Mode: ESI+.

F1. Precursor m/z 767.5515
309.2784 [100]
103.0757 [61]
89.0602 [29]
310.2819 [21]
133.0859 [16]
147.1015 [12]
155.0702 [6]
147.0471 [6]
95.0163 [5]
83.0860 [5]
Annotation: The ion is C40H79O13+. RT = 493 s.
Peak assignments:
83.0860: C6H11+
89.0602: C4H9O2+
103.0757: C5H11O2+
133.0859: C6H13O3+
147.1015: C7H15O3+
309.2784: C20H37O2+

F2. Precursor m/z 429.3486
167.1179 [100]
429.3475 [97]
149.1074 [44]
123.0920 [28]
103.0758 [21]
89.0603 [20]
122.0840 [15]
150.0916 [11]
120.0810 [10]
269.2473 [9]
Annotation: Ion C27H45N2O2+, likely [M+H]+ of C27H44N2O2; structure open. RT = 443 s.
Peak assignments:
103.0758: C5H11O2+
120.0810: C8H10N+
123.0920: C7H11N2+
149.1074: C9H13N2+
150.0916: C9H12NO+
167.1179: C9H15N2O+
269.2473: C17H33O2+
429.3475: C27H45N2O2+ (precursor)

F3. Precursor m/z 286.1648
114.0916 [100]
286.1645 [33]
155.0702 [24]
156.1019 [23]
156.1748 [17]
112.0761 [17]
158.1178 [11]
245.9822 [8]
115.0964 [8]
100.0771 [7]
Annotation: Formula C14H23NO5 ([M+H]+), rings plus double bonds: 4. No structure assigned. RT = 42 s.
Peak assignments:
100.0771: C5H10NO+
112.0761: C6H10NO+
114.0916: C6H12NO+
156.1019: C8H14NO2+
156.1748: C10H22N+
158.1178: C8H16NO2+
286.1645: C14H24NO5+ (precursor)

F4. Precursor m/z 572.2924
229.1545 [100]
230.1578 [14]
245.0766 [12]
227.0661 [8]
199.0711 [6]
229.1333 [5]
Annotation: The ion is C25H42N5O10+. RT = 141 s.
Peak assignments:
199.0711: C8H11N2O4+
227.0661: C9H11N2O5+
229.1333: C14H17N2O+
229.1545: C11H21N2O3+
245.0766: C9H13N2O6+

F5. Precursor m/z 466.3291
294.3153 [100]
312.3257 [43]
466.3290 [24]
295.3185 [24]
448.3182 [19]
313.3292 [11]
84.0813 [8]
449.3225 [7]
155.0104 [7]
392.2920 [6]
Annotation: Ion C23H49NO6P+, likely [M+H]+ of C23H48NO6P; structure open. RT = 412 s.
Peak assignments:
84.0813: C5H10N+
155.0104: C3H8O5P+
294.3153: C20H40N+
312.3257: C20H42NO+
392.2920: C20H43NO4P+ loss of C3H6O2
448.3182: C23H47NO5P+ loss of H2O
466.3290: C23H49NO6P+ (precursor)
Chance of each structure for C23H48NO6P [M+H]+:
9% CCCCCCCCC=CCCCCCCCCNCCOP(=O)(O)OCC(O)CO (in silico)
91% none of these

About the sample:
Organism: Homo sapiens
Instrument: Q Exactive
Study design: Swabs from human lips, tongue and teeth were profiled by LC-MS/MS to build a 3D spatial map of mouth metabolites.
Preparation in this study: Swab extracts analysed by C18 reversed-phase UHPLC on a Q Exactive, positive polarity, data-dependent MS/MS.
Material: mouth swab
Method: C18 RP-UHPLC, Q Exactive, positive mode
Dataset: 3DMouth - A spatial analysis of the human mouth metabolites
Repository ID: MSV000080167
